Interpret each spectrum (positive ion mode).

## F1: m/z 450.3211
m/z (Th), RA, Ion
414.300, 100, C26H40NO3+ (loss of 2 H2O)
339.269, 61, C24H35O+
76.040, 38, C2H6NO2+
415.304, 36, 
321.258, 31, C24H33+
115.076, 24, 
158.081, 23, C7H12NO3+
143.071, 23, 
201.164, 22, C15H21+
340.272, 17, 
175.149, 17, C13H19+
215.180, 15, C16H23+
161.133, 15, C12H17+
101.060, 11, 
149.133, 11, C11H17+
238.144, 10, C13H20NO3+
433.234, 10, 
273.132, 9, 
-> Formula C26H43NO5, ion [M+H]+. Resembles Glycoursodeoxycholic acid (CC(CCC(=O)NCC(=O)O)C1CCC2C3C(O)CC4CC(O)CCC4(C)C3CCC12C) but not peak for peak; possibly an isomer. Could also be glycodeoxycholic acid (CC(CCC(=O)NCC(=O)O)C1CCC2C3CCC4CC(O)CCC4(C)C3CC(O)C12C). Observed at 546 s.

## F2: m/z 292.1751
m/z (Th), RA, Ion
115.076, 100, C6H11O2+
73.066, 84, C4H9O+
143.071, 57, 
129.055, 50, C6H9O3+
133.086, 39, C6H13O3+
111.045, 19, C6H7O2+
101.060, 10, C5H9O2+
130.058, 8, 
116.079, 7, 
105.071, 6, C8H9+
61.030, 6, C2H5O2+
171.065, 5, 
172.097, 5, C8H14NO3+
144.074, 4, 
121.029, 4, C7H5O2+
185.118, 4, C10H17O3+
55.055, 4, 
74.069, 4, 
-> Likely formula C13H22O6 ([M+NH4]+, ion C13H26NO6+). Class: Carboxylic acids and derivatives. Estimated probability 0.96. Observed at 547 s.

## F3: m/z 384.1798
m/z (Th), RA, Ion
306.149, 100, C20H20NO2+ (loss of C2H6O3)
185.133, 66, C14H17+
334.144, 52, C21H20NO3+ (loss of CH6O2)
213.128, 48, C15H17O+
288.139, 46, C20H18NO+ (loss of C2H8O4)
105.071, 32, C8H9+
278.154, 27, C19H20NO+
324.159, 26, C20H22NO3+ (loss of C2H4O2)
239.107, 25, C16H15O2+
263.107, 25, C18H15O2+
307.155, 23, C17H23O5+ (loss of C5H3N)
245.133, 22, C19H17+
316.134, 21, C21H18NO2+ (loss of CH8O3)
115.076, 21, C6H11O2+
211.112, 19, C15H15O+
140.035, 18, C6H6NO3+
265.122, 16, C18H17O2+
241.123, 15, C16H17O2+
-> Likely formula C22H25NO5 ([M+H]+, ion C22H26NO5+). Estimated probability 0.92. Observed at 548 s.

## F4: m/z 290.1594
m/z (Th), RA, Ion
129.055, 100, C6H9O3+
73.066, 35, C4H9O+
111.045, 35, C6H7O2+
115.076, 28, C6H11O2+
143.071, 27, 
133.086, 19, C6H13O3+
171.065, 11, C8H11O4+
101.060, 8, C5H9O2+
130.058, 7, 
57.071, 5, C4H9+
61.030, 4, 
67.055, 4, 
172.097, 3, 
83.050, 3, 
153.055, 3, 
121.029, 3, 
112.048, 3, 
87.045, 3, 
-> Likely formula C13H20O6 ([M+NH4]+, ion C13H24NO6+). Estimated probability 0.95. Observed at 549 s.

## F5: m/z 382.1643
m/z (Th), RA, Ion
213.128, 100, C15H17O+
306.149, 87, C20H20NO2+ (loss of C2H4O3)
185.133, 68, C14H17+
334.144, 54, C21H20NO3+ (loss of CH4O2)
288.139, 49, C20H18NO+ (loss of C2H6O4)
239.107, 43, C16H15O2+
281.118, 38, C18H17O3+
382.164, 38, C22H24NO5+ precursor
105.071, 36, C8H9+
140.035, 32, C6H6NO3+
316.133, 32, C21H18NO2+ (loss of CH6O3)
115.076, 30, C6H11O2+
352.154, 28, C21H22NO4+ (loss of CH2O)
241.122, 28, C16H17O2+
278.154, 26, C19H20NO+
263.107, 26, C18H15O2+
157.101, 26, C12H13+
265.122, 26, C18H17O2+
-> Ion formula C22H24NO5+; adduct and structure open. Possibly formed in the source. Estimated probability 1.00. Observed at 549 s.

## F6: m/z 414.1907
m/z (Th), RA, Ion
213.128, 100, C15H17O+
336.160, 76, C21H22NO3+ (loss of C2H6O3)
265.122, 75, C18H17O2+
185.133, 70, C14H17+
313.144, 56, C19H21O4+
237.127, 47, C17H17O+
253.122, 46, C17H17O2+
382.165, 45, C22H24NO5+ (loss of CH4O)
364.155, 43, C22H22NO4+ (loss of CH6O2)
281.118, 43, C18H17O3+
241.123, 42, C16H17O2+
239.107, 34, C16H15O2+
414.191, 32, C23H28NO6+ precursor
170.045, 31, C7H8NO4+
211.112, 31, C15H15O+
354.170, 30, C21H24NO4+ (loss of C2H4O2)
318.150, 30, C21H20NO2+ (loss of C2H8O4)
263.107, 29, C18H15O2+
-> Ion formula C23H28NO6+; adduct and structure open. Estimated probability 1.00. Observed at 549 s.
Structure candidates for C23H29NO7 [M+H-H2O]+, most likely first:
- Fusarin F, CC=C(C=C(C)C=C(C)C=CC=C(C)C(=O)C1(O)C(=O)NC2(CCO)OC21)C(=O)OC, p=10%
- other, p=90%

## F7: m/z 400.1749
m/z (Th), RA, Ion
100.113, 100, C6H14N+
115.076, 100, C6H11O2+
121.065, 89, C8H9O+
213.128, 87, C15H17O+
105.071, 77, C8H9+
382.165, 55, C22H24NO5+ (loss of H2O)
185.097, 53, C13H13O+
265.123, 50, C18H17O2+
400.170, 47, 
177.091, 45, C11H13O2+
121.102, 45, C9H13+
109.065, 44, C7H9O+
101.061, 44, C5H9O2+
237.127, 43, C17H17O+
241.124, 41, C16H17O2+
143.071, 41, 
159.081, 40, C11H11O+
81.071, 40, C6H9+
-> Likely formula C22H25NO6 ([M+H]+, ion C22H26NO6+). Estimated probability 0.90. Observed at 549 s.

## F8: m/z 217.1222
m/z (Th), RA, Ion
185.096, 100, C13H13O+ (loss of CH4O)
173.133, 83, C13H17+ (loss of CO2)
158.109, 79, C12H14+•
217.123, 37, C14H17O2+ precursor
157.101, 37, C12H13+ (loss of C2H4O2)
131.086, 22, C10H11+ (loss of C4H6O2)
159.116, 17, 
145.101, 17, C11H13+ (loss of C3H4O2)
186.100, 15, 
73.066, 13, C4H9O+
174.136, 13, 
101.024, 11, 
101.060, 10, C5H9O2+
119.086, 9, C9H11+ (loss of C5H6O2)
117.055, 9, 
105.071, 9, C8H9+
143.086, 7, C11H11+ (loss of C3H6O2)
87.045, 7, C4H7O2+
-> Ion formula C14H17O2+; adduct and structure open. Estimated probability 1.00. Observed at 551 s.

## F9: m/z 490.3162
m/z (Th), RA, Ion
337.253, 100, C24H33O+
412.285, 87, C26H38NO3+ (loss of C2H6O3)
319.242, 58, 
227.143, 38, C16H19O+
76.040, 34, C2H6NO2+
209.133, 29, C16H17+
413.288, 28, 
158.081, 28, C7H12NO3+
117.055, 26, 
338.256, 26, 
213.164, 20, C16H21+
227.179, 16, 
320.246, 16, 
199.149, 13, C15H19+
445.227, 10, 
211.148, 10, C16H19+
241.195, 9, C18H25+
225.164, 9, C17H21+
-> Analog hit: glycocholic acid | CC(CCC(=O)NCC(=O)O)C1CCC2C3C(O)CC4CC(O)CCC4(C)C3CC(O)C12C | [M+H-H2O]+ | delta +42.0106 | +C2H2O. That gives C28H44NO6+. The link is tentative. Observed at 551 s.

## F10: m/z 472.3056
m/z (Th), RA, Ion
337.253, 100, C24H33O+
412.285, 85, C26H38NO3+ (loss of C2H4O2)
319.243, 60, C24H31+
158.081, 41, C7H12NO3+
76.040, 39, C2H6NO2+
196.061, 37, 
227.143, 34, C16H19O+
256.082, 33, 
209.133, 32, C16H17+
338.256, 29, 
413.288, 26, 
214.071, 24, 
199.148, 24, C15H19+
213.164, 23, C16H21+
227.179, 17, 
320.246, 17, 
115.076, 16, 
164.083, 15, 
-> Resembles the [M+H-2H2O]+ spectrum of glycocholic acid (CC(CCC(=O)NCC(=O)O)C1CCC2C3C(O)CC4CC(O)CCC4(C)C3CC(O)C12C, m/z 430.2952); the precursor differs by +C2H2O. Ion formula C28H42NO5+. The scaffold is a hypothesis. Observed at 552 s.

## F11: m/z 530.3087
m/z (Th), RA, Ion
530.309, 100, C28H45NNaO7+ precursor
470.288, 92, C26H41NNaO5+ (loss of C2H4O2)
471.291, 30, 
115.076, 6, C6H11O2+
472.294, 4, 
186.222, 4, 
452.277, 3, 
395.255, 3, 
107.050, 2, 
100.113, 2, 
-> Likely formula C28H45NO7 ([M+Na]+, ion C28H45NNaO7+). Class: Steroids and steroid derivatives. Estimated probability 0.98. Observed at 552 s.

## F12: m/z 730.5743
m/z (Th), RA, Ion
339.290, 100, C21H39O3+
83.086, 25, C6H11+
97.102, 24, C7H13+
367.320, 24, C23H43O3+
81.071, 22, C6H9+
340.294, 21, 
69.071, 20, C5H9+
95.086, 19, C7H11+
121.102, 18, C9H13+
412.284, 16, C19H43NO6P+
392.292, 16, C20H43NO4P+
109.101, 14, C8H13+
135.117, 14, C10H15+
294.316, 14, C20H40N+
67.055, 13, C5H7+
111.117, 12, C8H15+
107.086, 10, C8H11+
97.066, 10, C6H9O+
-> Ion formula C41H81NO7P+; adduct and structure open. Estimated probability 1.00. Observed at 552 s.

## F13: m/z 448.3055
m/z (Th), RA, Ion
337.253, 100, C24H33O+
412.284, 77, C26H38NO3+ (loss of 2 H2O)
319.242, 70, C24H31+
227.143, 44, C16H19O+
209.133, 42, C16H17+
76.040, 37, C2H6NO2+
338.256, 28, 
413.288, 27, 
158.081, 26, C7H12NO3+
109.065, 22, C7H9O+
143.071, 22, 
213.164, 21, C16H21+
159.117, 19, C12H15+
320.246, 18, 
115.076, 17, C6H11O2+
199.149, 16, C15H19+
227.178, 15, 
185.133, 14, C14H17+
-> Ion formula C26H42NO5+; adduct and structure open. Class: Steroids and steroid derivatives. Estimated probability 1.00. Observed at 552 s.

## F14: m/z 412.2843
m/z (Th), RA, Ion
337.253, 100, C24H33O+ (loss of C2H5NO2)
412.285, 77, C26H38NO3+ precursor
319.242, 75, C24H31+ (loss of C2H7NO3)
76.040, 61, C2H6NO2+
209.133, 46, C16H17+
227.143, 44, C16H19O+
158.081, 40, C7H12NO3+
213.164, 35, C16H21+
338.255, 31, 
199.148, 23, C15H19+
185.133, 22, C14H17+
213.128, 21, C15H17O+
227.178, 21, 
211.149, 20, C16H19+
159.117, 20, C12H15+
336.160, 16, 
265.122, 16, 
313.143, 16, 
-> Ion formula C26H38NO3+; adduct and structure open. Possibly formed in the source. Estimated probability 0.99. Observed at 553 s.

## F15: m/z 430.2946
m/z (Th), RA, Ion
337.253, 100, C24H33O+ (loss of C2H7NO3)
319.242, 76, C24H31+
227.143, 70, C16H19O+
412.284, 64, C26H38NO3+ (loss of H2O)
209.133, 63, C16H17+
76.040, 40, C2H6NO2+
213.128, 37, C15H17O+
382.165, 35, 
364.154, 32, 
338.256, 30, 
185.133, 26, C14H17+
158.081, 26, C7H12NO3+
336.159, 25, 
213.164, 23, C16H21+
157.101, 22, C12H13+
199.149, 22, C15H19+
159.117, 21, C12H15+
241.122, 21, C16H17O2+
-> Ion formula C26H40NO4+; adduct and structure open. Class: Steroids and steroid derivatives. Estimated probability 1.00. Observed at 554 s.

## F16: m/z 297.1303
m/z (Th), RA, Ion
297.131, 100, C13H22NaO6+ precursor
115.076, 32, C6H11O2+
183.063, 17, C7H12NaO4+
197.079, 10, C8H14NaO4+
105.071, 7, C8H9+
143.071, 5, 
95.086, 4, C7H11+
73.066, 4, C4H9O+
101.060, 3, C5H9O2+
191.107, 2, C12H15O2+
91.055, 2, C7H7+
137.096, 2, C9H13O+
237.108, 2, 
116.079, 2, 
184.066, 2, 
273.072, 1, 
232.123, 1, 
155.067, 1, 
-> Likely formula C13H22O6 ([M+Na]+, ion C13H22NaO6+). Estimated probability 0.97. Observed at 554 s.

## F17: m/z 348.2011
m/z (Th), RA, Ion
115.076, 100, C6H11O2+
143.071, 86, 
117.055, 61, C5H9O3+
69.071, 59, C5H9+
101.060, 42, C5H9O2+
129.055, 37, C6H9O3+
157.086, 33, C8H13O3+
185.118, 28, C10H17O3+
73.066, 28, C4H9O+
171.102, 22, C9H15O3+
74.097, 22, 
313.166, 20, C16H25O6+ (loss of H2O + NH3)
111.045, 20, C6H7O2+
105.071, 19, C8H9+
85.066, 19, C5H9O+
71.087, 18, C5H11+
57.071, 16, C4H9+
97.102, 16, C7H13+
-> Ion formula C16H30NO7+; adduct and structure open. Estimated probability 0.93. Observed at 555 s.

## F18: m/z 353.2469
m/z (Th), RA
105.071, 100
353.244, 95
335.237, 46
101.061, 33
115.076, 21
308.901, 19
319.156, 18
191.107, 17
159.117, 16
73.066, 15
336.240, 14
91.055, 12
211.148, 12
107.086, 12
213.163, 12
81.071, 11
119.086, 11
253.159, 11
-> No confident match or formula. Observed at 556 s.

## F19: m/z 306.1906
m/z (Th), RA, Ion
105.071, 100, C8H9+
101.060, 55, C5H9O2+
271.154, 36, C14H23O5+ (loss of H2O + NH3)
115.039, 23, C5H7O3+
73.066, 21, C4H9O+
71.087, 21, C5H11+
143.071, 13, 
143.034, 11, C6H7O4+
115.076, 11, C6H11O2+
106.074, 11, 
253.137, 9, 
239.036, 8, 
197.081, 8, 
244.131, 7, 
155.070, 6, C8H11O3+
272.158, 6, 
221.026, 5, 
101.024, 5, C4H5O3+
-> Likely formula C14H24O6 ([M+NH4]+, ion C14H28NO6+). Estimated probability 0.96. Observed at 556 s.

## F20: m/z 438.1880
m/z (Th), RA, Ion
438.189, 100, C23H29NNaO6+ precursor
115.076, 36, C6H11O2+
274.105, 23, C13H17NNaO4+
143.071, 13, 
101.060, 10, C5H9O2+
421.054, 9, 
117.055, 8, C5H9O3+
73.066, 8, C4H9O+
393.061, 7, 
153.055, 6, C8H9O3+
134.097, 5, C9H12N+
318.149, 4, 
284.090, 4, C14H15NNaO4+
269.142, 4, C17H19NO2+•
171.101, 4, C9H15O3+
125.060, 4, C7H9O2+
275.108, 3, 
111.044, 3, C6H7O2+
-> Likely formula C23H29NO6 ([M+Na]+, ion C23H29NNaO6+). Estimated probability 0.90. Observed at 557 s.

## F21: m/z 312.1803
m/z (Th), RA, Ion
105.071, 100, C8H9+
277.144, 47, C16H21O4+ (loss of H2O + NH3)
278.147, 10, 
106.074, 10, 
139.076, 8, C8H11O2+
181.086, 7, C10H13O3+
157.086, 6, C8H13O3+
69.071, 4, C5H9+
135.081, 4, 
101.060, 3, 
73.066, 3, 
57.071, 3, 
239.089, 3, 
163.076, 2, 
109.029, 2, 
85.066, 2, 
-> Likely formula C16H22O5 ([M+NH4]+, ion C16H26NO5+). Estimated probability 0.99. Observed at 558 s.

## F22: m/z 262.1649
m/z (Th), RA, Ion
97.102, 100, C7H13+
120.081, 61, 
134.097, 29, 
105.071, 21, C8H9+
115.076, 20, C6H11O2+
162.091, 19, C10H12NO+
180.102, 19, C10H14NO2+ (loss of C2H10O3)
73.066, 17, C4H9O+
55.055, 16, C4H7+
91.055, 15, C7H7+
86.061, 14, 
83.050, 10, C5H7O+
166.086, 9, C9H12NO2+ (loss of C3H12O3)
206.082, 9, 
98.105, 8, 
160.076, 7, C10H10NO+
101.060, 7, C5H9O2+
232.123, 7, 
-> Ion formula C12H24NO5+; adduct and structure open. Estimated probability 0.91. Observed at 560 s.

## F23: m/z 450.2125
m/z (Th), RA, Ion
187.112, 100, C13H15O+
115.076, 76, C6H11O2+
143.071, 55, 
159.117, 40, C12H15+
383.149, 34, C22H23O6+ (loss of CH9NO2)
133.101, 33, C10H13+
101.060, 29, C5H9O2+
73.066, 22, C4H9O+
247.133, 20, C15H19O3+
273.132, 20, 
337.253, 19, 
339.159, 19, C21H23O4+
267.136, 16, 
355.154, 16, C21H23O5+ (loss of C2H9NO3)
213.128, 15, C15H17O+
412.284, 14, 
239.107, 14, C16H15O2+
401.158, 14, C22H25O7+ (loss of CH7NO)
-> Likely formula C23H28O8 ([M+NH4]+, ion C23H32NO8+). Estimated probability 0.90. Observed at 561 s.

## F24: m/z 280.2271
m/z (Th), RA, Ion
86.097, 100, 
105.071, 99, C8H9+
153.128, 76, C10H17O+
128.108, 75, 
106.074, 58, 
171.102, 40, 
101.061, 22, C5H9O2+
143.071, 19, 
149.024, 18, 
280.228, 15, C17H30NO2+ precursor
151.112, 11, C10H15O+
73.066, 11, C4H9O+
95.086, 11, C7H11+
219.174, 10, C15H23O+ (loss of C2H7NO)
69.071, 10, C5H9+
115.076, 8, C6H11O2+
71.050, 8, C4H7O+
200.202, 8, C12H26NO+ (loss of C5H4O)
-> Ion formula C17H30NO2+; adduct and structure open. Estimated probability 1.00. Observed at 563 s.

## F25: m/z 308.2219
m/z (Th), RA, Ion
86.097, 100, C5H12N+
128.108, 59, C7H14NO+
153.128, 51, C10H17O+
71.087, 21, C5H11+
105.071, 20, C8H9+
101.060, 20, C5H9O2+
143.070, 14, 
73.066, 13, C4H9O+
135.117, 9, C10H15+
280.227, 8, C17H30NO2+ (loss of CO)
132.102, 8, C6H14NO2+
97.102, 7, C7H13+
69.071, 7, C5H9+
271.153, 7, 
87.101, 6, 
115.076, 6, C6H11O2+
272.158, 6, 
101.024, 6, C4H5O3+
-> Ion formula C18H30NO3+; adduct and structure open. Class: Carboxylic acids and derivatives. Estimated probability 1.00. Observed at 564 s.

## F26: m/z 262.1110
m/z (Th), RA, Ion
146.027, 100, C5H8NO2S+
97.102, 43, C7H13+
120.081, 25, C8H10N+
192.033, 10, C6H10NO4S+ (loss of C5H10)
105.070, 10, C8H9+
88.040, 9, C3H6NO2+
71.087, 9, C5H11+
162.091, 9, C10H12NO+
262.111, 8, C11H20NO4S+ precursor
134.097, 7, C9H12N+
100.022, 6, C4H6NS+
115.076, 6, C6H11O2+
147.031, 6, 
216.106, 6, C10H18NO2S+ (loss of CH2O2)
73.066, 5, C4H9O+
86.061, 5, C4H8NO+
109.029, 5, C6H5O2+
55.055, 5, C4H7+
-> Likely formula C11H19NO4S ([M+H]+, ion C11H20NO4S+). Estimated probability 0.98. Observed at 566 s.

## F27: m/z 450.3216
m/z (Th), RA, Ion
414.300, 100, C26H40NO3+ (loss of 2 H2O)
339.268, 64, C24H35O+
321.258, 38, C24H33+
76.040, 34, C2H6NO2+
415.304, 31, 
215.180, 21, C16H23+
340.272, 20, 
158.081, 19, C7H12NO3+
115.076, 16, C6H11O2+
229.159, 13, C16H21O+
135.117, 12, C10H15+
322.261, 11, 
161.132, 10, C12H17+
187.112, 9, C13H15O+
201.164, 9, C15H21+
211.148, 9, C16H19+
159.117, 9, C12H15+
149.133, 9, C11H17+
-> Glycoursodeoxycholic acid, CC(CCC(=O)NCC(=O)O)C1CCC2C3C(O)CC4CC(O)CCC4(C)C3CCC12C or a close isomer (C26H43NO5, [M+H]+). Class: Steroids and steroid derivatives. Estimated probability 0.96. Observed at 567 s.
Structure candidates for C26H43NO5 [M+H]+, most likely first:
- Glycoursodeoxycholic acid, CC(CCC(=O)NCC(=O)O)C1CCC2C3C(O)CC4CC(O)CCC4(C)C3CCC12C, p=35%
- glycodeoxycholic acid, CC(CCC(=O)NCC(=O)O)C1CCC2C3CCC4CC(O)CCC4(C)C3CC(O)C12C, p=10%
- Glycohyodeoxycholic acid, CC(CCC(=O)NCC(=O)O)C1CCC2C3CC(O)C4CC(O)CCC4(C)C3CCC12C, p=5%
- other, p=50%

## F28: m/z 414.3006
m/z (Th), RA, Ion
339.268, 100, C24H35O+ (loss of C2H5NO2)
213.128, 91, C15H17O+
414.301, 88, C26H40NO3+ precursor
76.040, 82, C2H6NO2+
135.117, 75, C10H15+
185.133, 61, C14H17+
321.258, 57, C24H33+ (loss of C2H7NO3)
158.081, 54, C7H12NO3+
241.122, 51, C16H17O2+
157.101, 42, C12H13+
215.179, 37, C16H23+
338.176, 36, 
133.102, 36, C10H13+
265.122, 35, 
336.161, 34, 
115.076, 33, C6H11O2+
159.117, 33, C12H15+
366.169, 32, 
-> Ion formula C26H40NO3+; adduct and structure open. Possibly formed in the source. Estimated probability 1.00. Observed at 567 s.

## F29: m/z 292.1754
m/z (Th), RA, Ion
73.066, 100, C4H9O+
143.071, 66, 
133.086, 43, C6H13O3+
115.076, 26, C6H11O2+
144.074, 6, 
74.069, 5, 
61.030, 4, C2H5O2+
134.090, 3, 
55.055, 2, 
-> Likely formula C13H22O6 ([M+NH4]+, ion C13H26NO6+). Class: Carboxylic acids and derivatives. Estimated probability 0.98. Observed at 570 s.

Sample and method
Species: Fusarium fujikuroi
Acquired on: Q Exactive
This injection: medium: high-nitrogen ICI medium (60 mM NH4NO3); treatment: conditioned medium of R. solanacearum ΔrmyA mutant (no ralsolamycin); material: culture extract
Dataset: Fusarium
